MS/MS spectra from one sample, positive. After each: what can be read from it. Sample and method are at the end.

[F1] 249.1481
95.085/16.1 C7H11+
135.044/33.0 C8H7O2+
145.101/29.3 C11H13+
185.132/23.2 C14H17+ (CH2O2 + H2O lost)
189.054/16.2
203.143/31.7 C14H19O+ (CH2O2 lost)
213.127/34.3 C15H17O+ (2 H2O lost)
217.049/45.4
231.137/85.6 C15H19O2+ (H2O lost)
249.148/100.0 C15H21O3+ precursor
Call: C15H21O3+; most likely C15H20O3 as [M+H]+. No structure assigned. It comes off at 206 s.
Ranked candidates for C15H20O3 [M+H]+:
parthenolide, C=C1C(=O)OC2C1CCC(C)=CCCC1(C)OC21 (0.17)
other (0.83)

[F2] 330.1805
141.102/10.2 C7H13N2O+
144.081/100.0 C10H10N+
145.084/6.0
156.080/10.3 C11H10N+
170.060/8.2 C11H8NO+
171.091/17.3 C11H11N2+
173.107/4.4 C11H13N2+
182.060/10.2 C12H8NO+
254.154/3.1
313.155/11.4 C18H21N2O3+ (NH3 lost)
Call: C18H24N3O3+; most likely C18H23N3O3 as [M+H]+. No structure assigned. Likely class: Carboxylic acids and derivatives. It comes off at 212 s.
Ranked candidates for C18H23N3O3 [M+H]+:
CC(C)CC(NC(=O)C1Cc2c([nH]c3ccccc23)CN1)C(=O)O (in silico) (0.10)
CCC(C)C(NC(=O)C1Cc2c([nH]c3ccccc23)CN1)C(=O)O (in silico) (0.03)
other (0.87)

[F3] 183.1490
57.070/18.4 C4H9+
72.081/100.0 C4H10N+
83.049/4.7 C5H7O+
100.075/48.1 C5H10NO+ (C5H9N lost)
125.060/7.0
139.075/10.7
156.138/13.0 C9H18NO+ (HCN lost)
167.070/6.2
Call: Ion formula C10H19N2O+; adduct and structure open. It comes off at 213 s.

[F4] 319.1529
119.085/26.6 C9H11+
125.023/28.7 C6H5O3+
161.096/99.7 C11H13O+
175.111/28.1 C12H15O+
177.127/41.7 C12H17O+
179.106/49.5 C11H15O2+
255.137/84.8 C17H19O2+ (CH2O2 + H2O lost)
283.133/28.2 C18H19O3+ (2 H2O lost)
301.144/51.8 C18H21O4+ (H2O lost)
319.152/100.0 C18H23O5+ precursor
Call: Ion formula C18H23O5+; adduct and structure open. It comes off at 202 s.

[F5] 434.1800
58.065/47.7 C3H8N+
132.081/15.4 C9H10N+
182.044/26.9 C8H8NO4+
217.122/17.9 C14H17O2+
228.050/25.6 C9H10NO6+
233.117/32.7 C14H17O3+
235.107/20.5
374.123/20.7 C19H20NO7+ (C3H8O lost)
416.170/49.1 C22H26NO7+ (H2O lost)
434.179/100.0 C22H28NO8+ precursor
Call: Ion formula C22H28NO8+; adduct and structure open. It comes off at 210 s.

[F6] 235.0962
129.070/3.2
161.096/17.3 C11H13O+ (C2H2O3 lost)
174.067/9.3
175.075/31.7 C11H11O2+ (C2H4O2 lost)
185.059/17.4 C12H9O2+ (CH6O2 lost)
189.091/29.9 C12H13O2+ (CH2O2 lost)
191.070/4.1 C11H11O3+ (C2H4O lost)
217.086/100.0 C13H13O3+ (H2O lost)
218.089/6.1
235.096/19.6 C13H15O4+ precursor
Call: C13H15O4+; most likely C13H14O4 as [M+H]+. No structure assigned. It comes off at 212 s.

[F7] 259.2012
72.081/94.1 C4H10N+
86.096/72.8 C5H12N+
137.060/36.5 C8H9O2+
146.117/15.1 C7H16NO2+
160.133/100.0 C8H18NO2+ (C5H9NO lost)
185.165/12.3 C10H21N2O+ (C3H6O2 lost)
218.138/15.3
231.065/10.0
241.121/9.7
259.202/14.5 C13H27N2O3+ precursor
Call: C13H27N2O3+; most likely C13H26N2O3 as [M+H]+. No structure assigned. It comes off at 207 s.
Ranked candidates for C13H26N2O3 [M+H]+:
CCOC(=O)C(NC(=O)C(N)C(C)C)C(C)CC (in silico) (0.13)
other (0.87)

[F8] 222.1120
55.054/33.5 C4H7+
73.065/27.2 C4H9O+
115.075/100.0 C6H11O2+
119.049/21.6 C8H7O+
120.081/21.6 C8H10N+
122.060/31.6 C7H8NO+
162.091/28.8 C10H12NO+ (C2H4O2 lost)
178.122/22.9 C11H16NO+ (CO2 lost)
194.117/37.5 C11H16NO2+ (CO lost)
222.112/78.2 C12H16NO3+ precursor
Call: Ion formula C12H16NO3+; adduct and structure open. It comes off at 213 s.

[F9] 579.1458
257.078/43.1 C13H14NaO4+
283.057/17.5 C14H12NaO5+
301.068/100.0 C14H14NaO6+
302.071/7.2
Call: Ion formula C28H28NaO12+; adduct and structure open. It comes off at 211 s.

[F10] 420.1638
88.039/19.0 C3H6NO2+
186.039/17.2 C7H8NO5+
189.127/25.2 C13H17O+
214.034/46.5 C8H8NO6+
217.122/27.9 C14H17O2+
233.117/49.4 C14H17O3+
360.107/40.6 C18H18NO7+ (C3H8O lost)
378.050/21.5
402.153/66.9 C21H24NO7+ (H2O lost)
420.164/100.0 C21H26NO8+ precursor
Call: C21H26NO8+; most likely C21H25NO8 as [M+H]+. No structure assigned. It comes off at 205 s.

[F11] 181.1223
79.054/25.6 C6H7+
93.070/36.3 C7H9+ (C4H8O2 lost)
107.085/27.0 C8H11+ (C3H6O2 lost)
120.044/60.4
121.065/26.6 C8H9O+ (C3H8O lost)
121.101/100.0
135.117/37.6 C10H15+ (CH2O2 lost)
163.075/27.6
163.111/58.1 C11H15O+ (H2O lost)
181.121/37.7 C11H17O2+ precursor
Call: Ion formula C11H17O2+; adduct and structure open. It comes off at 204 s.

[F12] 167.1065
79.054/35.6 C6H7+ (C4H8O2 lost)
81.070/18.0 C6H9+ (C4H6O2 lost)
84.960/26.4
93.070/35.2 C7H9+ (C3H6O2 lost)
107.085/100.0 C8H11+ (C2H4O2 lost)
111.044/12.2 C6H7O2+ (C4H8 lost)
121.101/74.7
125.059/33.1 C7H9O2+ (C3H6 lost)
149.096/33.0 C10H13O+ (H2O lost)
167.106/50.0 C10H15O2+ precursor
Call: Ion formula C10H15O2+; adduct and structure open. It comes off at 213 s.

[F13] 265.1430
81.070/22.9 C6H9+
95.085/22.8 C7H11+
199.111/82.4 C14H15O+ (CH6O3 lost)
201.127/27.9 C14H17O+ (CH2O2 + H2O lost)
206.083/25.1
229.122/70.9 C15H17O2+ (2 H2O lost)
241.096/19.6
247.088/19.2
247.132/100.0 C15H19O3+ (H2O lost)
265.143/99.5 C15H21O4+ precursor
Call: Ion formula C15H21O4+; adduct and structure open. It comes off at 206 s.

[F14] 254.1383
69.033/37.2 C4H5O+
121.101/34.3
173.096/81.0 C12H13O+ (CH7NO3 lost)
177.127/74.8 C12H17O+ (CH3NO3 lost)
191.106/50.1 C12H15O2+ (CH5NO2 lost)
201.091/38.5 C13H13O2+ (2 H2O + NH3 lost)
219.101/64.6 C13H15O3+ (H2O + NH3 lost)
235.169/91.1
237.112/100.0 C13H17O4+ (NH3 lost)
254.139/36.7 C13H20NO4+ precursor
Call: C13H20NO4+; most likely C13H16O4 as [M+NH4]+. No structure assigned. It comes off at 203 s.

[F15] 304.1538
70.029/15.8 C3H4NO+
98.023/23.7 C4H4NO2+
114.018/17.3 C4H4NO3+
175.075/14.8 C11H11O2+
189.127/32.1 C13H17O+
217.122/25.7 C14H17O2+ (C3H5NO2 lost)
233.117/98.2 C14H17O3+ (C3H5NO lost)
244.096/100.0 C14H14NO3+ (C3H8O lost)
286.143/75.4 C17H20NO3+ (H2O lost)
304.154/59.8 C17H22NO4+ precursor
Call: Ion formula probably C17H22NO4+. It comes off at 211 s.

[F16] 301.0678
211.111/8.4
239.082/3.0
243.064/3.6
255.112/3.3
257.078/100.0 C13H14NaO4+ (CO2 lost)
258.081/7.4
265.047/5.9
283.057/51.1 C14H12NaO5+ (H2O lost)
284.060/4.1
301.067/77.1 C14H14NaO6+ precursor
Call: C14H14NaO6+; most likely C14H14O6 as [M+Na]+. No structure assigned. It comes off at 211 s.
Ranked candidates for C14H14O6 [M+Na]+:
Alternarienonic acid, COc1cc(O)c(C(=O)O)c(C2=C(C)CC(O)C2=O)c1 (0.12)
COc1cc(O)c2c(c1)C(C(=O)O)=C(C)CC(O)C2=O (0.03)
other (0.85)

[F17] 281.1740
69.070/9.1 C5H9+
73.028/16.6 C3H5O2+
81.070/8.6 C6H9+
99.044/20.9 C5H7O2+
115.039/33.8 C5H7O3+
147.117/19.9
175.111/9.1 C12H15O+
258.091/9.6
263.163/13.6 C16H23O3+ (H2O lost)
281.174/100.0 C16H25O4+ precursor
Call: C16H25O4+; most likely C16H24O4 as [M+H]+. No structure assigned. It comes off at 205 s.

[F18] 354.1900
55.018/20.4 C3H3O+
69.033/17.4 C4H5O+
85.028/25.5 C4H5O2+
139.039/35.7 C7H7O3+
145.101/19.5 C11H13+
151.039/20.7 C8H7O3+
201.127/21.9 C14H17O+
211.111/23.8 C15H15O+
229.122/100.0 C15H17O2+
319.153/16.6 C18H23O5+ (H2O + NH3 lost)
Call: C18H28NO6+; most likely C18H24O6 as [M+NH4]+. No structure assigned. It comes off at 206 s.
Ranked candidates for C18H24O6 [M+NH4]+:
Dihydrotetrodecamycin, CC1OC(=O)C2=C1OC1C(O)C3(O)CCCCC3C(C)(C2=O)C1C (0.35)
C=C1C(OC(=O)CCO)CCC2(C)CC3(O)OC(=O)C(C)=C3CC12 (0.04)
CC1C2OC(=O)C3C(=O)C(C)(O)OC2C2CCCCC2C1(C)C3=O (0.04)
other (0.57)

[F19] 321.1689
143.085/10.1 C11H11+
163.111/14.7 C11H15O+
171.080/9.0 C12H11O+
171.116/9.2 C13H15+
185.132/20.4 C14H17+
195.116/9.1 C15H15+
203.143/9.9 C14H19O+
213.127/56.8 C15H17O+
231.137/100.0 C15H19O2+ (C3H6O3 lost)
303.158/15.4 C18H23O4+ (H2O lost)
Call: Ion formula probably C18H25O5+. It comes off at 213 s.

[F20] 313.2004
85.065/16.8 C5H9O+
105.070/11.2 C8H9+
111.044/14.3 C6H7O2+
129.054/100.0 C6H9O3+
147.117/58.1
165.127/76.1 C11H17O+
183.138/17.2 C11H19O2+
211.132/14.5 C12H19O3+
295.190/26.3 C17H27O4+ (H2O lost)
313.199/32.9 C17H29O5+ precursor
Call: Ion formula probably C17H29O5+. It comes off at 209 s.

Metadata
Organism or sample type: Alternaria
Mass spectrometer: Q Exactive
Sample: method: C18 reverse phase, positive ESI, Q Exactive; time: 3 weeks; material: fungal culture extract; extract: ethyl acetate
Dataset: Chemical and Genetic Fungal Diversity
Tags: LCMS, ALTERNARIA
